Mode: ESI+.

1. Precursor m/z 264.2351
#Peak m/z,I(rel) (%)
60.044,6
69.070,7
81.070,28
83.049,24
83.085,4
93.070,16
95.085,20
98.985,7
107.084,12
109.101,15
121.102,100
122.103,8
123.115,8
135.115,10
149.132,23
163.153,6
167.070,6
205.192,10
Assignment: Ion formula C17H30NO+; adduct and structure open. Likely class: Prenol lipids. Estimated probability 1.00. It comes off at 15.9 min.
Peak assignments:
  60.044 C2H6NO+
  69.070 C5H9+ (loss of C12H21NO)
  81.070 C6H9+ (loss of C11H21NO)
  83.049 C5H7O+ (loss of C12H23N)
  83.085 C6H11+ (loss of C11H19NO)
  93.070 C7H9+ (loss of C10H21NO)
  95.085 C7H11+ (loss of C10H19NO)
  107.084 C8H11+ (loss of C9H19NO)
  109.101 C8H13+ (loss of C9H17NO)
  121.102 C9H13+ (loss of C8H17NO)
  135.115 C10H15+ (loss of C7H15NO)
  149.132 C11H17+ (loss of C6H13NO)

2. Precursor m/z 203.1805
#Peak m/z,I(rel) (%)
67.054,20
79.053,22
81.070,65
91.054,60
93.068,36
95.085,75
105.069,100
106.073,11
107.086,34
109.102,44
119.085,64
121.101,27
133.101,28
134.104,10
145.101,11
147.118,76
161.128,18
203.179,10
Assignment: Ion formula C15H23+; adduct and structure open. Estimated probability 0.92. It comes off at 15.8 min.
Peak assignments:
  67.054 C5H7+ (loss of C10H16)
  79.053 C6H7+ (loss of C9H16)
  81.070 C6H9+ (loss of C9H14)
  91.054 C7H7+ (loss of C8H16)
  93.068 C7H9+ (loss of C8H14)
  95.085 C7H11+ (loss of C8H12)
  105.069 C8H9+ (loss of C7H14)
  107.086 C8H11+ (loss of C7H12)
  109.102 C8H13+ (loss of C7H10)
  119.085 C9H11+ (loss of C6H12)
  121.101 C9H13+ (loss of C6H10)
  133.101 C10H13+ (loss of C5H10)
  145.101 C11H13+ (loss of C4H10)
  147.118 C11H15+ (loss of C4H8)
  203.179 precursor

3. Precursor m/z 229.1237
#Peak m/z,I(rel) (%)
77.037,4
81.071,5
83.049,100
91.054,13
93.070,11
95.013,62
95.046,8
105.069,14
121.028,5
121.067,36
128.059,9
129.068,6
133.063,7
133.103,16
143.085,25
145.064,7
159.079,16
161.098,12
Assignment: Ion formula C15H17O2+; adduct and structure open. Estimated probability 0.98. It comes off at 15.2 min.
Peak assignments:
  77.037 C6H5+ (loss of C9H12O2)
  83.049 C5H7O+ (loss of C10H10O)
  91.054 C7H7+ (loss of C8H10O2)
  93.070 C7H9+ (loss of C8H8O2)
  95.013 C5H3O2+ (loss of C10H14)
  105.069 C8H9+ (loss of C7H8O2)
  121.028 C7H5O2+ (loss of C8H12)
  129.068 C10H9+ (loss of C5H8O2)
  143.085 C11H11+ (loss of C4H6O2)
  145.064 C10H9O+ (loss of C5H8O)
  159.079 C11H11O+ (loss of C4H6O)

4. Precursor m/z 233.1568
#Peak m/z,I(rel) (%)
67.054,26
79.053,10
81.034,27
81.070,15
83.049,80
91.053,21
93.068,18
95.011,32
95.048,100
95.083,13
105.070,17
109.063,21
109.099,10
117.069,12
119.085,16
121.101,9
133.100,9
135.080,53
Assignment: Ion formula C15H21O2+; adduct and structure open. Estimated probability 1.00. It comes off at 15.9 min.
Structure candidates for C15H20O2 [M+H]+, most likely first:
  9-(furan-3-yl)-2,6-dimethylnona-2,6-dien-4-one, CC(C)=CC(=O)CC(C)=CCCc1ccoc1, p=0.11
  other, p=0.89
Peak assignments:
  67.054 C5H7+ (loss of C10H14O2)
  79.053 C6H7+ (loss of C9H14O2)
  81.034 C5H5O+ (loss of C10H16O)
  81.070 C6H9+ (loss of C9H12O2)
  83.049 C5H7O+ (loss of C10H14O)
  91.053 C7H7+ (loss of C8H14O2)
  93.068 C7H9+ (loss of C8H12O2)
  95.011 C5H3O2+ (loss of C10H18)
  95.048 C6H7O+ (loss of C9H14O)
  105.070 C8H9+ (loss of C7H12O2)
  117.069 C9H9+ (loss of C6H12O2)
  119.085 C9H11+ (loss of C6H10O2)
  121.101 C9H13+ (loss of C6H8O2)
  133.100 C10H13+ (loss of C5H8O2)
  135.080 C9H11O+ (loss of C6H10O)

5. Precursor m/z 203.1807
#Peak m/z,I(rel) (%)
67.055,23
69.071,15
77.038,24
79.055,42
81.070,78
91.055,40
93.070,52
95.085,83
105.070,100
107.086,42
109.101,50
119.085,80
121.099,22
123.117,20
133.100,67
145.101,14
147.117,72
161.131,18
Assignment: Ion formula C15H23+; adduct and structure open. Estimated probability 1.00. It comes off at 15.4 min.
Peak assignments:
  67.055 C5H7+ (loss of C10H16)
  77.038 C6H5+ (loss of C9H18)
  79.055 C6H7+ (loss of C9H16)
  81.070 C6H9+ (loss of C9H14)
  91.055 C7H7+ (loss of C8H16)
  93.070 C7H9+ (loss of C8H14)
  95.085 C7H11+ (loss of C8H12)
  105.070 C8H9+ (loss of C7H14)
  107.086 C8H11+ (loss of C7H12)
  109.101 C8H13+ (loss of C7H10)
  119.085 C9H11+ (loss of C6H12)
  123.117 C9H15+ (loss of C6H8)
  133.100 C10H13+ (loss of C5H10)
  145.101 C11H13+ (loss of C4H10)
  147.117 C11H15+ (loss of C4H8)
  161.131 C12H17+ (loss of C3H6)

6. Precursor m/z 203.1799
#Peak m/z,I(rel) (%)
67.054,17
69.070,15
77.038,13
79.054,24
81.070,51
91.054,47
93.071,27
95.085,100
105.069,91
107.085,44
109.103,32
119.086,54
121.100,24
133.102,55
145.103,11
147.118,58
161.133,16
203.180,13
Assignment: Ion formula C15H23+; adduct and structure open. Estimated probability 1.00. It comes off at 15.8 min.
Peak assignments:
  67.054 C5H7+ (loss of C10H16)
  69.070 C5H9+ (loss of C10H14)
  77.038 C6H5+ (loss of C9H18)
  79.054 C6H7+ (loss of C9H16)
  81.070 C6H9+ (loss of C9H14)
  91.054 C7H7+ (loss of C8H16)
  93.071 C7H9+ (loss of C8H14)
  95.085 C7H11+ (loss of C8H12)
  105.069 C8H9+ (loss of C7H14)
  107.085 C8H11+ (loss of C7H12)
  119.086 C9H11+ (loss of C6H12)
  121.100 C9H13+ (loss of C6H10)
  133.102 C10H13+ (loss of C5H10)
  161.133 C12H17+ (loss of C3H6)
  203.180 precursor

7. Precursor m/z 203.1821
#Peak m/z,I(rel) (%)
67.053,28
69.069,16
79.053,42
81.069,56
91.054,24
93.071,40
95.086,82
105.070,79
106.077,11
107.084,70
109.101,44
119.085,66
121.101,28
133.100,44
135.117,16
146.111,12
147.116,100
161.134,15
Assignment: Ion formula C15H23+; adduct and structure open. Estimated probability 1.00. It comes off at 15.4 min.
Peak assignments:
  67.053 C5H7+ (loss of C10H16)
  69.069 C5H9+ (loss of C10H14)
  79.053 C6H7+ (loss of C9H16)
  81.069 C6H9+ (loss of C9H14)
  91.054 C7H7+ (loss of C8H16)
  93.071 C7H9+ (loss of C8H14)
  95.086 C7H11+ (loss of C8H12)
  105.070 C8H9+ (loss of C7H14)
  107.084 C8H11+ (loss of C7H12)
  109.101 C8H13+ (loss of C7H10)
  119.085 C9H11+ (loss of C6H12)
  121.101 C9H13+ (loss of C6H10)
  133.100 C10H13+ (loss of C5H10)
  135.117 C10H15+ (loss of C5H8)
  147.116 C11H15+ (loss of C4H8)

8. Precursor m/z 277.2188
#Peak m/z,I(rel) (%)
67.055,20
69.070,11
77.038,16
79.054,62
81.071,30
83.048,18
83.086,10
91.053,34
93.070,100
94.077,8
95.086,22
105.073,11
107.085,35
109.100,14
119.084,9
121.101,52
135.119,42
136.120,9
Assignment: Best ion formula, uncertain: C18H29O2+. Estimated probability 0.80. It comes off at 14.7 min.
Peak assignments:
  67.055 C5H7+
  69.070 C5H9+
  77.038 C6H5+
  79.054 C6H7+ (loss of C12H22O2)
  81.071 C6H9+ (loss of C12H20O2)
  83.048 C5H7O+ (loss of C13H22O)
  83.086 C6H11+ (loss of C12H18O2)
  91.053 C7H7+ (loss of C11H22O2)
  93.070 C7H9+ (loss of C11H20O2)
  95.086 C7H11+ (loss of C11H18O2)
  107.085 C8H11+ (loss of C10H18O2)
  109.100 C8H13+ (loss of C10H16O2)
  119.084 C9H11+ (loss of C9H18O2)
  121.101 C9H13+ (loss of C9H16O2)

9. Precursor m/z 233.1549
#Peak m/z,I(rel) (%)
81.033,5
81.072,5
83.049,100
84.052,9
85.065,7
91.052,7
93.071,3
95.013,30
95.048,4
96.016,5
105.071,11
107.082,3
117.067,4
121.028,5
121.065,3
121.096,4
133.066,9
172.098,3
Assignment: Ion formula C15H21O2+; adduct and structure open. Estimated probability 1.00. It comes off at 14.3 min.
Peak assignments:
  81.033 C5H5O+ (loss of C10H16O)
  83.049 C5H7O+ (loss of C10H14O)
  85.065 C5H9O+ (loss of C10H12O)
  91.052 C7H7+ (loss of C8H14O2)
  95.013 C5H3O2+ (loss of C10H18)
  95.048 C6H7O+ (loss of C9H14O)
  105.071 C8H9+ (loss of C7H12O2)
  121.028 C7H5O2+ (loss of C8H16)
  133.066 C9H9O+ (loss of C6H12O)

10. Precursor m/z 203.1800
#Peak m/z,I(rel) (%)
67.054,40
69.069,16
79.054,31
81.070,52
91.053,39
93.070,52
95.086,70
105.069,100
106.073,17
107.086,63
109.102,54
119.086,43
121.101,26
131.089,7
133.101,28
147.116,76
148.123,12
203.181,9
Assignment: Ion formula C15H23+; adduct and structure open. Estimated probability 0.92. It comes off at 15.5 min.
Peak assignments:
  67.054 C5H7+ (loss of C10H16)
  69.069 C5H9+ (loss of C10H14)
  79.054 C6H7+ (loss of C9H16)
  81.070 C6H9+ (loss of C9H14)
  91.053 C7H7+ (loss of C8H16)
  93.070 C7H9+ (loss of C8H14)
  95.086 C7H11+ (loss of C8H12)
  105.069 C8H9+ (loss of C7H14)
  107.086 C8H11+ (loss of C7H12)
  109.102 C8H13+ (loss of C7H10)
  119.086 C9H11+ (loss of C6H12)
  121.101 C9H13+ (loss of C6H10)
  133.101 C10H13+ (loss of C5H10)
  147.116 C11H15+ (loss of C4H8)
  203.181 precursor

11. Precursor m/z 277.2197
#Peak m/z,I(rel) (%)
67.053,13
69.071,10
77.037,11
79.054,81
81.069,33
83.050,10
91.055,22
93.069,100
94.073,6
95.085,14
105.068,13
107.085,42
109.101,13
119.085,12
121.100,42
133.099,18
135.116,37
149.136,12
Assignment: Best ion formula, uncertain: C18H29O2+. Estimated probability 0.80. It comes off at 14.7 min.
Peak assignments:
  67.053 C5H7+
  69.071 C5H9+
  77.037 C6H5+
  79.054 C6H7+ (loss of C12H22O2)
  81.069 C6H9+ (loss of C12H20O2)
  83.050 C5H7O+ (loss of C13H22O)
  91.055 C7H7+ (loss of C11H22O2)
  93.069 C7H9+ (loss of C11H20O2)
  95.085 C7H11+ (loss of C11H18O2)
  105.068 C8H9+ (loss of C10H20O2)
  107.085 C8H11+ (loss of C10H18O2)
  109.101 C8H13+ (loss of C10H16O2)
  119.085 C9H11+ (loss of C9H18O2)
  121.100 C9H13+ (loss of C9H16O2)
  135.116 C10H15+ (loss of C8H14O2)

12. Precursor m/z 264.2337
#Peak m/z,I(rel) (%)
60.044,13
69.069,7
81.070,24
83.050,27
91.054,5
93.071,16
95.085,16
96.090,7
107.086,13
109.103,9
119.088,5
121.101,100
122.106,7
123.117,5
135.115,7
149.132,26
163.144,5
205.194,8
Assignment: Ion formula C17H30NO+; adduct and structure open. Likely class: Prenol lipids. Estimated probability 1.00. It comes off at 15.9 min.
Structure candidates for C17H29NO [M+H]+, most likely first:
  CC(=O)NC1(C)CCC(C(C)=CC=CC(C)C)CC1, p=0.16
  CC(=O)NC(C)(CCC=C(C)C)C1CC=C(C)CC1 (in silico), p=0.06
  CC(=O)NC12CCCC(C)(CCC3C1CC3(C)C)C2, p=0.04
  other, p=0.74
Peak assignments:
  60.044 C2H6NO+
  69.069 C5H9+ (loss of C12H21NO)
  81.070 C6H9+ (loss of C11H21NO)
  83.050 C5H7O+ (loss of C12H23N)
  91.054 C7H7+ (loss of C10H23NO)
  93.071 C7H9+ (loss of C10H21NO)
  95.085 C7H11+ (loss of C10H19NO)
  107.086 C8H11+ (loss of C9H19NO)
  121.101 C9H13+ (loss of C8H17NO)
  123.117 C9H15+ (loss of C8H15NO)
  135.115 C10H15+ (loss of C7H15NO)
  149.132 C11H17+ (loss of C6H13NO)
  205.194 C15H25+ (loss of C2H5NO)

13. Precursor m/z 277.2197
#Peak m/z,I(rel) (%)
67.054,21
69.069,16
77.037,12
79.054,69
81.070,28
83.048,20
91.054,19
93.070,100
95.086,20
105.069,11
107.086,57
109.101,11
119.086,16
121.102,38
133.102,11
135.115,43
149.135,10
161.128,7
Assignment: Ion formula C18H29O2+; adduct and structure open. Likely class: Fatty Acyls. Estimated probability 1.00. It comes off at 14.8 min.
Peak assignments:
  67.054 C5H7+
  69.069 C5H9+
  77.037 C6H5+
  79.054 C6H7+ (loss of C12H22O2)
  81.070 C6H9+ (loss of C12H20O2)
  83.048 C5H7O+ (loss of C13H22O)
  91.054 C7H7+ (loss of C11H22O2)
  93.070 C7H9+ (loss of C11H20O2)
  95.086 C7H11+ (loss of C11H18O2)
  105.069 C8H9+ (loss of C10H20O2)
  107.086 C8H11+ (loss of C10H18O2)
  109.101 C8H13+ (loss of C10H16O2)
  119.086 C9H11+ (loss of C9H18O2)
  121.102 C9H13+ (loss of C9H16O2)
  133.102 C10H13+ (loss of C8H16O2)
  135.115 C10H15+ (loss of C8H14O2)

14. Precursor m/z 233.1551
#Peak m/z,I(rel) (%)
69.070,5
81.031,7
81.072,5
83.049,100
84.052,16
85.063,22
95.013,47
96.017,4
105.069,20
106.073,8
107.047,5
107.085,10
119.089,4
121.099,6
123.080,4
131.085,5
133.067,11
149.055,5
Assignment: Ion formula C15H21O2+; adduct and structure open. Estimated probability 1.00. It comes off at 14.3 min.
Peak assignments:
  69.070 C5H9+ (loss of C10H12O2)
  83.049 C5H7O+ (loss of C10H14O)
  95.013 C5H3O2+ (loss of C10H18)
  105.069 C8H9+ (loss of C7H12O2)
  107.085 C8H11+ (loss of C7H10O2)
  123.080 C8H11O+ (loss of C7H10O)
  131.085 C10H11+ (loss of C5H10O2)

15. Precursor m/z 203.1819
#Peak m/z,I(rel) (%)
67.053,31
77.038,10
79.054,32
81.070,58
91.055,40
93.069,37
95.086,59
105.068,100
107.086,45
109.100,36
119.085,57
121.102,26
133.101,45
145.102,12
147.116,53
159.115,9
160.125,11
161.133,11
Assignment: Ion formula C15H23+; adduct and structure open. Estimated probability 1.00. It comes off at 15.8 min.
Peak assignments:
  67.053 C5H7+ (loss of C10H16)
  77.038 C6H5+ (loss of C9H18)
  79.054 C6H7+ (loss of C9H16)
  81.070 C6H9+ (loss of C9H14)
  91.055 C7H7+ (loss of C8H16)
  93.069 C7H9+ (loss of C8H14)
  95.086 C7H11+ (loss of C8H12)
  105.068 C8H9+ (loss of C7H14)
  107.086 C8H11+ (loss of C7H12)
  109.100 C8H13+ (loss of C7H10)
  119.085 C9H11+ (loss of C6H12)
  121.102 C9H13+ (loss of C6H10)
  133.101 C10H13+ (loss of C5H10)
  145.102 C11H13+ (loss of C4H10)
  147.116 C11H15+ (loss of C4H8)
  161.133 C12H17+ (loss of C3H6)

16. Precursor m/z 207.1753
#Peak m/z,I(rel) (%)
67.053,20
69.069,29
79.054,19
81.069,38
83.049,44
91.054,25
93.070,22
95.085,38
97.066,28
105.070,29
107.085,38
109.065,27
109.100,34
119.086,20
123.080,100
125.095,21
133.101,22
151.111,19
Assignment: Ion formula C14H23O+; adduct and structure open. Estimated probability 1.00. It comes off at 14.6 min.
Peak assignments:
  67.053 C5H7+ (loss of C9H16O)
  69.069 C5H9+ (loss of C9H14O)
  79.054 C6H7+ (loss of C8H16O)
  81.069 C6H9+ (loss of C8H14O)
  83.049 C5H7O+ (loss of C9H16)
  91.054 C7H7+ (loss of C7H16O)
  93.070 C7H9+ (loss of C7H14O)
  95.085 C7H11+ (loss of C7H12O)
  97.066 C6H9O+ (loss of C8H14)
  105.070 C8H9+ (loss of C6H14O)
  107.085 C8H11+ (loss of C6H12O)
  109.065 C7H9O+ (loss of C7H14)
  109.100 C8H13+ (loss of C6H10O)
  119.086 C9H11+ (loss of C5H12O)
  123.080 C8H11O+ (loss of C6H12)
  125.095 C8H13O+ (loss of C6H10)
  133.101 C10H13+ (loss of C4H10O)
  151.111 C10H15O+ (loss of C4H8)

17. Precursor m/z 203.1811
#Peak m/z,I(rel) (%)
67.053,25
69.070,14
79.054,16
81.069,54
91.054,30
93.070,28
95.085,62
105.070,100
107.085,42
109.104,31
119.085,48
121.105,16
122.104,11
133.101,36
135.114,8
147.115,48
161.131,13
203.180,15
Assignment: Ion formula C15H23+; adduct and structure open. Estimated probability 1.00. It comes off at 15.7 min.
Peak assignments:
  67.053 C5H7+ (loss of C10H16)
  69.070 C5H9+ (loss of C10H14)
  79.054 C6H7+ (loss of C9H16)
  81.069 C6H9+ (loss of C9H14)
  91.054 C7H7+ (loss of C8H16)
  93.070 C7H9+ (loss of C8H14)
  95.085 C7H11+ (loss of C8H12)
  105.070 C8H9+ (loss of C7H14)
  107.085 C8H11+ (loss of C7H12)
  119.085 C9H11+ (loss of C6H12)
  133.101 C10H13+ (loss of C5H10)
  147.115 C11H15+ (loss of C4H8)
  161.131 C12H17+ (loss of C3H6)
  203.180 precursor

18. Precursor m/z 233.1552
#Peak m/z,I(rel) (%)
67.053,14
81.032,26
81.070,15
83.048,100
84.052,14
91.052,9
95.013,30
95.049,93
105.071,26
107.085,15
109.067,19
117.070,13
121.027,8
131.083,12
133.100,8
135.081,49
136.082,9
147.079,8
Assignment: Ion formula C15H21O2+; adduct and structure open. Estimated probability 1.00. It comes off at 15.9 min.
Structure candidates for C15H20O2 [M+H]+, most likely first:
  9-(furan-3-yl)-2,6-dimethylnona-2,6-dien-4-one, CC(C)=CC(=O)CC(C)=CCCc1ccoc1, p=0.11
  other, p=0.89
Peak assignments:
  67.053 C5H7+ (loss of C10H14O2)
  81.032 C5H5O+ (loss of C10H16O)
  81.070 C6H9+ (loss of C9H12O2)
  83.048 C5H7O+ (loss of C10H14O)
  95.013 C5H3O2+ (loss of C10H18)
  95.049 C6H7O+ (loss of C9H14O)
  105.071 C8H9+ (loss of C7H12O2)
  107.085 C8H11+ (loss of C7H10O2)
  117.070 C9H9+ (loss of C6H12O2)
  121.027 C7H5O2+ (loss of C8H16)
  133.100 C10H13+ (loss of C5H8O2)
  135.081 C9H11O+ (loss of C6H10O)
  147.079 C10H11O+ (loss of C5H10O)

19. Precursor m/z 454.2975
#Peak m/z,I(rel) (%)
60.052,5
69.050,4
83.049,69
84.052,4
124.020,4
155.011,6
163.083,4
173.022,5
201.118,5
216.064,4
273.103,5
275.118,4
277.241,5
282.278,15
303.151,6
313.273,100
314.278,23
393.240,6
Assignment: Lipid: LPE 16:0 (C21H44NO7P, [M+H]+). It comes off at 15.6 min.
Peak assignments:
  83.049 C5H7O+
  155.011 C3H8O5P+
  282.278 C18H36NO+ (loss of C3H9O6P)
  313.273 C19H37O3+ (loss of C2H8NO4P)
  393.240 C19H38O6P+ (loss of C2H7NO)

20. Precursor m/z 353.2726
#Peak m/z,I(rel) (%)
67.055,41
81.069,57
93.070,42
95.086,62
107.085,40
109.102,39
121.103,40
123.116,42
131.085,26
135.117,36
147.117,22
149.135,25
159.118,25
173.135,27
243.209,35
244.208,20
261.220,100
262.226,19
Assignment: Lipid MG 18:3 (C21H36O4, [M+H]+); chains and positions are not fixed. Estimated probability 0.92. It comes off at 15.2 min.
Peak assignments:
  67.055 C5H7+
  81.069 C6H9+
  93.070 C7H9+
  95.086 C7H11+
  107.085 C8H11+
  109.102 C8H13+
  123.116 C9H15+
  131.085 C10H11+
  135.117 C10H15+
  147.117 C11H15+
  159.118 C12H15+ (loss of C9H22O4)
  243.209 C18H27+ (loss of C3H10O4)
  261.220 C18H29O+ (loss of C3H8O3)

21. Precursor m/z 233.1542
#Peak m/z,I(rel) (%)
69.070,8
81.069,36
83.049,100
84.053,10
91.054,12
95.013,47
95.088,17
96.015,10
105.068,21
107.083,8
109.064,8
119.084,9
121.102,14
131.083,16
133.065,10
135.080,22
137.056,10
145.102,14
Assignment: Ion formula C15H21O2+; adduct and structure open. Estimated probability 0.97. It comes off at 15.8 min.
Peak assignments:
  69.070 C5H9+ (loss of C10H12O2)
  81.069 C6H9+ (loss of C9H12O2)
  83.049 C5H7O+ (loss of C10H14O)
  91.054 C7H7+ (loss of C8H14O2)
  95.013 C5H3O2+ (loss of C10H18)
  105.068 C8H9+ (loss of C7H12O2)
  109.064 C7H9O+ (loss of C8H12O)
  119.084 C9H11+ (loss of C6H10O2)
  121.102 C9H13+ (loss of C6H8O2)
  133.065 C9H9O+ (loss of C6H12O)
  135.080 C9H11O+ (loss of C6H10O)
  145.102 C11H13+ (loss of C4H8O2)

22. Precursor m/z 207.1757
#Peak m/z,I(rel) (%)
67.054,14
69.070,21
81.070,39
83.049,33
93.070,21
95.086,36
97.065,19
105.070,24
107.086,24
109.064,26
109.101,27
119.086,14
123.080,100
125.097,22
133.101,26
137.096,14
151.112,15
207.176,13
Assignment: Ion formula C14H23O+; adduct and structure open. Estimated probability 1.00. It comes off at 14.6 min.
Peak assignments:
  67.054 C5H7+ (loss of C9H16O)
  69.070 C5H9+ (loss of C9H14O)
  81.070 C6H9+ (loss of C8H14O)
  83.049 C5H7O+ (loss of C9H16)
  93.070 C7H9+ (loss of C7H14O)
  95.086 C7H11+ (loss of C7H12O)
  97.065 C6H9O+ (loss of C8H14)
  105.070 C8H9+ (loss of C6H14O)
  107.086 C8H11+ (loss of C6H12O)
  109.064 C7H9O+ (loss of C7H14)
  109.101 C8H13+ (loss of C6H10O)
  119.086 C9H11+ (loss of C5H12O)
  123.080 C8H11O+ (loss of C6H12)
  125.097 C8H13O+ (loss of C6H10)
  133.101 C10H13+ (loss of C4H10O)
  137.096 C9H13O+ (loss of C5H10)
  151.112 C10H15O+ (loss of C4H8)
  207.176 precursor

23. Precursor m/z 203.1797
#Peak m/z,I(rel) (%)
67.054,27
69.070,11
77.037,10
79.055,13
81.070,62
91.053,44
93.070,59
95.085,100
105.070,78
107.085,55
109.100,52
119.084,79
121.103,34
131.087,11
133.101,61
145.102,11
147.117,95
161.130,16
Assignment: Ion formula C15H23+; adduct and structure open. Estimated probability 1.00. It comes off at 15.3 min.
Peak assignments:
  67.054 C5H7+ (loss of C10H16)
  69.070 C5H9+ (loss of C10H14)
  79.055 C6H7+ (loss of C9H16)
  81.070 C6H9+ (loss of C9H14)
  91.053 C7H7+ (loss of C8H16)
  93.070 C7H9+ (loss of C8H14)
  95.085 C7H11+ (loss of C8H12)
  105.070 C8H9+ (loss of C7H14)
  107.085 C8H11+ (loss of C7H12)
  109.100 C8H13+ (loss of C7H10)
  119.084 C9H11+ (loss of C6H12)
  131.087 C10H11+ (loss of C5H12)
  133.101 C10H13+ (loss of C5H10)
  147.117 C11H15+ (loss of C4H8)

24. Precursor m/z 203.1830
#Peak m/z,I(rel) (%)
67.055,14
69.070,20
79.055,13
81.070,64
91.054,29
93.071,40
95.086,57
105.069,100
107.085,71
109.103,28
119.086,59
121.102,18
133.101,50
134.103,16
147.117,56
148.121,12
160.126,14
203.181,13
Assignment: Ion formula C15H23+; adduct and structure open. Estimated probability 0.99. It comes off at 15.7 min.
Peak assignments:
  67.055 C5H7+ (loss of C10H16)
  69.070 C5H9+ (loss of C10H14)
  79.055 C6H7+ (loss of C9H16)
  81.070 C6H9+ (loss of C9H14)
  91.054 C7H7+ (loss of C8H16)
  93.071 C7H9+ (loss of C8H14)
  95.086 C7H11+ (loss of C8H12)
  105.069 C8H9+ (loss of C7H14)
  107.085 C8H11+ (loss of C7H12)
  119.086 C9H11+ (loss of C6H12)
  121.102 C9H13+ (loss of C6H10)
  133.101 C10H13+ (loss of C5H10)
  147.117 C11H15+ (loss of C4H8)
  203.181 precursor

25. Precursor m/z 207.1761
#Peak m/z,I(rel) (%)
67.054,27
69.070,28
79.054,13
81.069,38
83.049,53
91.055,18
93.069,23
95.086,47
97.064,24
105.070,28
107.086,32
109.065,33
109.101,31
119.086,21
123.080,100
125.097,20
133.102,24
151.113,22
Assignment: Ion formula C14H23O+; adduct and structure open. Estimated probability 1.00. It comes off at 14.6 min.
Peak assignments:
  67.054 C5H7+ (loss of C9H16O)
  69.070 C5H9+ (loss of C9H14O)
  79.054 C6H7+ (loss of C8H16O)
  81.069 C6H9+ (loss of C8H14O)
  83.049 C5H7O+ (loss of C9H16)
  91.055 C7H7+ (loss of C7H16O)
  93.069 C7H9+ (loss of C7H14O)
  95.086 C7H11+ (loss of C7H12O)
  97.064 C6H9O+ (loss of C8H14)
  105.070 C8H9+ (loss of C6H14O)
  107.086 C8H11+ (loss of C6H12O)
  109.065 C7H9O+ (loss of C7H14)
  109.101 C8H13+ (loss of C6H10O)
  119.086 C9H11+ (loss of C5H12O)
  123.080 C8H11O+ (loss of C6H12)
  125.097 C8H13O+ (loss of C6H10)
  133.102 C10H13+ (loss of C4H10O)
  151.113 C10H15O+ (loss of C4H8)

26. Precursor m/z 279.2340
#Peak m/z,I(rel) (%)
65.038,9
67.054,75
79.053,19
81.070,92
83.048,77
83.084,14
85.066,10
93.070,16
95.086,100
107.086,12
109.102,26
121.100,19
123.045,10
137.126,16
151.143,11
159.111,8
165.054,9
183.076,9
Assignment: Ion formula C18H31O2+; adduct and structure open. Likely class: Fatty Acyls. Estimated probability 1.00. It comes off at 15.7 min.
Peak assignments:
  65.038 C5H5+
  67.054 C5H7+
  79.053 C6H7+
  81.070 C6H9+ (loss of C12H22O2)
  83.048 C5H7O+ (loss of C13H24O)
  83.084 C6H11+ (loss of C12H20O2)
  85.066 C5H9O+ (loss of C13H22O)
  93.070 C7H9+ (loss of C11H22O2)
  95.086 C7H11+ (loss of C11H20O2)
  107.086 C8H11+ (loss of C10H20O2)
  109.102 C8H13+ (loss of C10H18O2)
  121.100 C9H13+ (loss of C9H18O2)
  123.045 C7H7O2+ (loss of C11H24)

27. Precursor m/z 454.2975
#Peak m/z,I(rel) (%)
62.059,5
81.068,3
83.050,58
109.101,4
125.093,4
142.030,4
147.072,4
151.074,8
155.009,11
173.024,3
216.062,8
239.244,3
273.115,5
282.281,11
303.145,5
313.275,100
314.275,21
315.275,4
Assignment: Lipid: LPE 16:0 (C21H44NO7P, [M+H]+). It comes off at 15.6 min.
Peak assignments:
  62.059 C2H8NO+
  83.050 C5H7O+
  151.074 C9H11O2+
  155.009 C3H8O5P+
  216.062 C5H15NO6P+
  282.281 C18H36NO+ (loss of C3H9O6P)
  313.275 C19H37O3+ (loss of C2H8NO4P)

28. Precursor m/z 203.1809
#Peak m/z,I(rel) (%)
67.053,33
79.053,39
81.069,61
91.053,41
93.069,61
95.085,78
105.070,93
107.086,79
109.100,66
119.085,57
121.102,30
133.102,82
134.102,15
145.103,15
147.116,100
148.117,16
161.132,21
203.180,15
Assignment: Ion formula C15H23+; adduct and structure open. Estimated probability 0.92. It comes off at 15.4 min.
Peak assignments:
  67.053 C5H7+ (loss of C10H16)
  79.053 C6H7+ (loss of C9H16)
  81.069 C6H9+ (loss of C9H14)
  91.053 C7H7+ (loss of C8H16)
  93.069 C7H9+ (loss of C8H14)
  95.085 C7H11+ (loss of C8H12)
  105.070 C8H9+ (loss of C7H14)
  107.086 C8H11+ (loss of C7H12)
  109.100 C8H13+ (loss of C7H10)
  119.085 C9H11+ (loss of C6H12)
  121.102 C9H13+ (loss of C6H10)
  133.102 C10H13+ (loss of C5H10)
  147.116 C11H15+ (loss of C4H8)
  161.132 C12H17+ (loss of C3H6)
  203.180 precursor

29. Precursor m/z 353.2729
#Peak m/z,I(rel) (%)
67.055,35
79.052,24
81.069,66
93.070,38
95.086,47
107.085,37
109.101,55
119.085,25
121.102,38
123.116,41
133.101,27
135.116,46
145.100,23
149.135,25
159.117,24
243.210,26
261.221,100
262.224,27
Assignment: Likely formula C21H36O4 ([M+H]+, ion C21H37O4+). Estimated probability 0.91. It comes off at 15.2 min.
Peak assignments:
  67.055 C5H7+
  81.069 C6H9+
  93.070 C7H9+
  95.086 C7H11+
  107.085 C8H11+
  109.101 C8H13+
  119.085 C9H11+
  121.102 C9H13+
  123.116 C9H15+
  133.101 C10H13+
  135.116 C10H15+
  145.100 C11H13+
  159.117 C12H15+ (loss of C9H22O4)
  243.210 C18H27+ (loss of C3H10O4)
  261.221 C18H29O+ (loss of C3H8O3)

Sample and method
Listed for the study as a whole: Myoporeae, Eremophila, Bontia daphnoides, Myoporum
Mass spectrometer: micrOTOF-Q II
Preparation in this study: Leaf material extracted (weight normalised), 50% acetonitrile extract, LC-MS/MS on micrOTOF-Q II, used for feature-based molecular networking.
Material: leaf extract
Project: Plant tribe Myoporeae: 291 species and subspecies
Tags: Eremophila, Scrophulariaceae, Myoporeae, diterpenoid, serrulatane, viscidane
